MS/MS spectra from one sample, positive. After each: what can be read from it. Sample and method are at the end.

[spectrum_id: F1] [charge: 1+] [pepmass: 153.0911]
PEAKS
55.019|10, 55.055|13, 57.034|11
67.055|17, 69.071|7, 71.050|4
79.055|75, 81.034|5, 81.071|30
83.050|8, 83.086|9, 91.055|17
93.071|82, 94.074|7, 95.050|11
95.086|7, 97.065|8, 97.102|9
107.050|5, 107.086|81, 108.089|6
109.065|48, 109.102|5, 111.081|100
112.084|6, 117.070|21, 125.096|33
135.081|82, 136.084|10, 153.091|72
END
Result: Composition C9H13O2+; not identified further. Estimated probability 1.00. tR 702 s.
Peak formulas, by exact mass: 55.019 C3H3O+; 55.055 C4H7+; 57.034 C3H5O+; 67.055 C5H7+; 69.071 C5H9+; 71.050 C4H7O+; 79.055 C6H7+; 81.034 C5H5O+; 81.071 C6H9+; 83.050 C5H7O+; 83.086 C6H11+; 91.055 C7H7+; 93.071 C7H9+; 95.050 C6H7O+; 95.086 C7H11+; 97.065 C6H9O+; 97.102 C7H13+; 107.050 C7H7O+; 107.086 C8H11+; 109.065 C7H9O+; 109.102 C8H13+; 111.081 C7H11O+; 117.070 C9H9+; 125.096 C8H13O+; 153.091 C9H13O2+ precursor

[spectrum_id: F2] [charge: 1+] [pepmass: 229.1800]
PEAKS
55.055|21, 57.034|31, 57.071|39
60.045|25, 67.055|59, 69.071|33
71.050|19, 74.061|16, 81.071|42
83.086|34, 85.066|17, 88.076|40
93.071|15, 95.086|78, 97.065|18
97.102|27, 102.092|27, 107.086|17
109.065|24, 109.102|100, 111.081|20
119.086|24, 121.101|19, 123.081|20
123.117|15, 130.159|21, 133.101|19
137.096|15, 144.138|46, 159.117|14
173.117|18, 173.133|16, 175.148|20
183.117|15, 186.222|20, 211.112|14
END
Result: Composition C13H25O3+; not identified further. Estimated probability 1.00. tR 702 s.
Peak formulas, by exact mass: 55.055 C4H7+; 57.034 C3H5O+; 57.071 C4H9+; 67.055 C5H7+; 69.071 C5H9+; 71.050 C4H7O+; 81.071 C6H9+; 83.086 C6H11+; 85.066 C5H9O+; 93.071 C7H9+; 95.086 C7H11+; 97.065 C6H9O+; 97.102 C7H13+; 107.086 C8H11+; 109.065 C7H9O+; 109.102 C8H13+; 111.081 C7H11O+; 119.086 C9H11+; 123.117 C9H15+; 159.117 C12H15+; 173.117 C9H17O3+; 175.148 C13H19+

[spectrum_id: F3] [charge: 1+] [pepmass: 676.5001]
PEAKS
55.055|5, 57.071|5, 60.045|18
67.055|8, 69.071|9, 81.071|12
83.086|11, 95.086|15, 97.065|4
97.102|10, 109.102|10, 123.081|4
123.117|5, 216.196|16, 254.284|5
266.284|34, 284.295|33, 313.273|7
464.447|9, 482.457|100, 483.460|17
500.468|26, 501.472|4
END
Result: C36H70NO10+; most likely C36H69NO10 as [M+H]+. No structure assigned. Estimated probability 0.94. tR 702 s.
Peak formulas, by exact mass: 55.055 C4H7+; 57.071 C4H9+; 60.045 C2H6NO+; 67.055 C5H7+; 69.071 C5H9+; 81.071 C6H9+; 83.086 C6H11+; 95.086 C7H11+; 97.065 C6H9O+; 97.102 C7H13+; 109.102 C8H13+; 123.117 C9H15+; 216.196 C12H26NO2+; 266.284 C18H36N+; 284.295 C18H38NO+; 464.447 C30H58NO2+; 482.457 C30H60NO3+; 500.468 C30H62NO4+
Possible structures for C36H69NO10 [M+H]+ (probability): CCCCCCCCCCCCCCCC(O)C(COC1OC(C(=O)O)C(O)C(O)C1O)NC(=O)C(O)CCCCCCCCCC (in silico): 0.19; other: 0.81

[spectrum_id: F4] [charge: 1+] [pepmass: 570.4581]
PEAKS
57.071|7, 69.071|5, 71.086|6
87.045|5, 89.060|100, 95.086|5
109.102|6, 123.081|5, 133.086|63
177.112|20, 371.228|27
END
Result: C29H64NO9+; most likely C29H60O9 as [M+NH4]+. No structure assigned. Estimated probability 0.93. tR 703 s.
Peak formulas, by exact mass: 57.071 C4H9+; 69.071 C5H9+; 71.086 C5H11+; 87.045 C4H7O2+; 89.060 C4H9O2+; 95.086 C7H11+; 109.102 C8H13+; 177.112 C8H17O4+; 371.228 C16H35O9+
Possible structures for C29H60O9 [M+NH4]+ (probability): CCCCCCCCCCCC(C)OCCOCCOCCOCCOCCOCCOCCOCCO: 0.26; CCCCCCCCCCCCCOCCOCCOCCOCCOCCOCCOCCOCCO: 0.14; CCCCCCCCCCC(CC)OCCOCCOCCOCCOCCOCCOCCOCCO (in silico): 0.04; CCCCCCC(CCCCCC)OCCOCCOCCOCCOCCOCCOCCOCCO (in silico): 0.03; other: 0.53

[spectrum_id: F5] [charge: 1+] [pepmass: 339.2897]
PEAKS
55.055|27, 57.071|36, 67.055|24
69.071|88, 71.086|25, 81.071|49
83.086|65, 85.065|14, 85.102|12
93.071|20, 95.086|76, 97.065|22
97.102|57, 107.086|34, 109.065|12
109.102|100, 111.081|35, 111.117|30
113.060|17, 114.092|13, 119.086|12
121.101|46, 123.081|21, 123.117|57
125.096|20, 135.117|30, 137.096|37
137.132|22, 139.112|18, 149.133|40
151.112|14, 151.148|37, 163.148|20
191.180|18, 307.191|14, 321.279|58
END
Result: Composition C21H39O3+; not identified further. Estimated probability 0.99. tR 703 s.
Peak formulas, by exact mass: 55.055 C4H7+; 57.071 C4H9+; 67.055 C5H7+; 69.071 C5H9+; 71.086 C5H11+; 81.071 C6H9+; 83.086 C6H11+; 85.065 C5H9O+; 85.102 C6H13+; 93.071 C7H9+; 95.086 C7H11+; 97.065 C6H9O+; 97.102 C7H13+; 107.086 C8H11+; 109.065 C7H9O+; 109.102 C8H13+; 111.081 C7H11O+; 111.117 C8H15+; 113.060 C6H9O2+; 119.086 C9H11+; 123.117 C9H15+; 125.096 C8H13O+; 135.117 C10H15+; 137.096 C9H13O+; 137.132 C10H17+; 139.112 C9H15O+; 149.133 C11H17+; 151.112 C10H15O+; 151.148 C11H19+; 163.148 C12H19+; 191.180 C14H23+; 321.279 C21H37O2+

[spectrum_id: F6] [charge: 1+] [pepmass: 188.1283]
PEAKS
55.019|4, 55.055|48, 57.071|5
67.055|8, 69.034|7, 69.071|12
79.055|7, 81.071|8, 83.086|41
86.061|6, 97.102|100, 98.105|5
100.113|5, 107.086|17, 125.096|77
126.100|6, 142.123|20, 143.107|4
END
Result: Level 3: related to the [M+H]+ ion of Azelaic acid, O=C(O)CCCCCCCC(=O)O, with +HN -O (-0.9840 Da). 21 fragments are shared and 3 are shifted. That gives C9H17NO3 ([M+H]+). Probably O replaced by NH (such as acid to amide); the site is not known. The link is tentative. tR 704 s.
Peak formulas, by exact mass: 55.019 C3H3O+; 55.055 C4H7+; 67.055 C5H7+; 69.034 C4H5O+; 69.071 C5H9+; 79.055 C6H7+; 81.071 C6H9+; 83.086 C6H11+; 86.061 C4H8NO+; 97.102 C7H13+; 100.113 C6H14N+; 107.086 C8H11+; 125.096 C8H13O+; 142.123 C8H16NO+; 143.107 C8H15O2+

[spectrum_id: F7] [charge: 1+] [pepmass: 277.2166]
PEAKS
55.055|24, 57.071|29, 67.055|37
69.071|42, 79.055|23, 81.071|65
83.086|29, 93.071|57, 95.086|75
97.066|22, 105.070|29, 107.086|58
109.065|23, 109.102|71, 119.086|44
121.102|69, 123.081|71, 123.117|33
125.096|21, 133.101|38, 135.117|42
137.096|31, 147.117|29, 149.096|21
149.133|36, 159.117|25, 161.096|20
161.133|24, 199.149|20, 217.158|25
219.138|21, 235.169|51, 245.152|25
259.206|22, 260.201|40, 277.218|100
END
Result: Composition C18H29O2+; not identified further. Estimated probability 1.00. tR 704 s.
Peak formulas, by exact mass: 55.055 C4H7+; 57.071 C4H9+; 67.055 C5H7+; 69.071 C5H9+; 79.055 C6H7+; 81.071 C6H9+; 83.086 C6H11+; 93.071 C7H9+; 95.086 C7H11+; 97.066 C6H9O+; 105.070 C8H9+; 107.086 C8H11+; 109.065 C7H9O+; 109.102 C8H13+; 119.086 C9H11+; 123.117 C9H15+; 125.096 C8H13O+; 135.117 C10H15+; 137.096 C9H13O+; 147.117 C11H15+; 149.096 C10H13O+; 149.133 C11H17+; 159.117 C12H15+; 161.096 C11H13O+; 161.133 C12H17+; 199.149 C15H19+; 219.138 C14H19O2+; 235.169 C15H23O2+; 259.206 C18H27O+; 277.218 C18H29O2+ precursor

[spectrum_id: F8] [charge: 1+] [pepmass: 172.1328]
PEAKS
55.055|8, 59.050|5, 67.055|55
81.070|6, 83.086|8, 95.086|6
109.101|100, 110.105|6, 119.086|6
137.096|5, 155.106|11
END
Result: Composition C9H18NO2+; not identified further. Estimated probability 1.00. tR 706 s.
Peak formulas, by exact mass: 55.055 C4H7+; 59.050 C3H7O+; 67.055 C5H7+; 81.070 C6H9+; 83.086 C6H11+; 95.086 C7H11+; 109.101 C8H13+; 119.086 C9H11+

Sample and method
Listed for the study as a whole: Synechococcus, environmental samples
MS platform: Q Exactive
Method: Pos mode, MS2
Data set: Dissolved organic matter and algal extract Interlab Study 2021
